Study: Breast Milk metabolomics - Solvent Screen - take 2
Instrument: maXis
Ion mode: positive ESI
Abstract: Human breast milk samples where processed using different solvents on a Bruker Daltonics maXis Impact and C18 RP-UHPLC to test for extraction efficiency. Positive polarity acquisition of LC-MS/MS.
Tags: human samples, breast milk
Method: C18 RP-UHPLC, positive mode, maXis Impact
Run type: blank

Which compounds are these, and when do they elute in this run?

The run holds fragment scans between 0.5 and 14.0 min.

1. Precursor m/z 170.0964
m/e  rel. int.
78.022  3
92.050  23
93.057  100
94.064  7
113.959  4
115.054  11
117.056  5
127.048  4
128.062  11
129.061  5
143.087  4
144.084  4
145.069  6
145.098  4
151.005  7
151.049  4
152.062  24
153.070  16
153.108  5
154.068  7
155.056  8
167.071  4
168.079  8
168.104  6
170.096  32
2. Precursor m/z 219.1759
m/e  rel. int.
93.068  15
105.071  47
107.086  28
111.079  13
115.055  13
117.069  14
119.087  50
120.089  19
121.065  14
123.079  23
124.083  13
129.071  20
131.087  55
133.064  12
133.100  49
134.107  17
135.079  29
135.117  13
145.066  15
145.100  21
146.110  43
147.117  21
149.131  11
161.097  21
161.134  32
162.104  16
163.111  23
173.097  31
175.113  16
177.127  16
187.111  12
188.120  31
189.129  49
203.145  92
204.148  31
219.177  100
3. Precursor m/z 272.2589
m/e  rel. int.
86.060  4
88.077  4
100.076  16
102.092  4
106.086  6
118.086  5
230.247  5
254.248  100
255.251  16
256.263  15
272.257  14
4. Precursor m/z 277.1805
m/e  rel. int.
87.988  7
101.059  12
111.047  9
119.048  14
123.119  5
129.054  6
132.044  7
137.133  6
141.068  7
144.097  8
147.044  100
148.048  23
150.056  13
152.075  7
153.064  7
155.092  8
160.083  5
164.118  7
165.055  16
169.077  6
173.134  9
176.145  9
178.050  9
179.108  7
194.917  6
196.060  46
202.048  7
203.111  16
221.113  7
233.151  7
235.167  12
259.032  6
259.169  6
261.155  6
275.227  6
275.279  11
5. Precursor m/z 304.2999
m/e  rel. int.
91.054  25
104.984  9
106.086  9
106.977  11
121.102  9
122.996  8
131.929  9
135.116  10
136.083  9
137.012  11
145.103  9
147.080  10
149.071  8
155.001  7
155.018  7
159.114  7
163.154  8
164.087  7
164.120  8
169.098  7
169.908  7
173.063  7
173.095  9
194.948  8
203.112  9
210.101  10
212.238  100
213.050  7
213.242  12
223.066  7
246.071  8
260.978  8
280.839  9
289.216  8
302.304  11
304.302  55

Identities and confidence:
1 (170.0964): The ion is C12H12N+. Confidence 1.00. Elutes at 5.9 min.
Peaks: 92.050 C6H6N+ loss of C6H6 | 94.064 C6H8N+ loss of C6H4 | 115.054 C9H7+ loss of C3H5N | 153.070 C12H9+ loss of NH3 | 170.096 C12H12N+ (precursor)
2 (219.1759): The ion is C15H23O+. Elutes at 6.8 min.
Peaks: 105.071 C8H9+ | 107.086 C8H11+ | 111.079 C7H11O+ | 115.055 C9H7+ | 117.069 C9H9+ | 119.087 C9H11+ | 121.065 C8H9O+ loss of C7H14 | 123.079 C8H11O+ loss of C7H12 | 133.064 C9H9O+ loss of C6H14 | 133.100 C10H13+ loss of C5H10O | 135.079 C9H11O+ loss of C6H12 | 135.117 C10H15+ loss of C5H8O | 145.100 C11H13+ loss of C4H10O | 147.117 C11H15+ loss of C4H8O | 149.131 C11H17+ loss of C4H6O | 161.097 C11H13O+ loss of C4H10 | 161.134 C12H17+ loss of C3H6O | 163.111 C11H15O+ loss of C4H8 | 175.113 C12H15O+ loss of C3H8 | 177.127 C12H17O+ loss of C3H6 | 203.145 C14H19O+ loss of CH4 | 219.177 C15H23O+ (precursor)
3 (272.2589): Likely formula C16H33NO2 ([M+H]+, ion C16H34NO2+). Elutes at 5.4 min.
Peaks: 86.060 C4H8NO+ | 100.076 C5H10NO+ | 106.086 C4H12NO2+ | 118.086 C5H12NO2+ | 230.247 C14H32NO+ loss of C2H2O | 254.248 C16H32NO+ loss of H2O | 272.257 C16H34NO2+ (precursor)
Possible structures for C16H33NO2 [M+H]+ (probability): 11% CCCCCCCCCCCCN1CCOC(O)C1 (in silico) | 89% other
4 (277.1805): The ion is C17H25O3+. Elutes at 6.2 min.
Peaks: 101.059 C5H9O2+ | 119.048 C8H7O+ | 129.054 C6H9O3+ | 137.133 C10H17+ | 147.044 C9H7O2+ | 165.055 C9H9O3+ | 173.134 C13H17+ | 179.108 C11H15O2+ loss of C6H10O | 235.167 C15H23O2+ loss of C2H2O | 259.169 C17H23O2+ loss of H2O
5 (304.2999): The ion is C21H38N+. Elutes at 6.3 min.
Peaks: 91.054 C7H7+ | 121.102 C9H13+ | 135.116 C10H15+ | 212.238 C14H30N+ loss of C7H8 | 304.302 C21H38N+ (precursor)
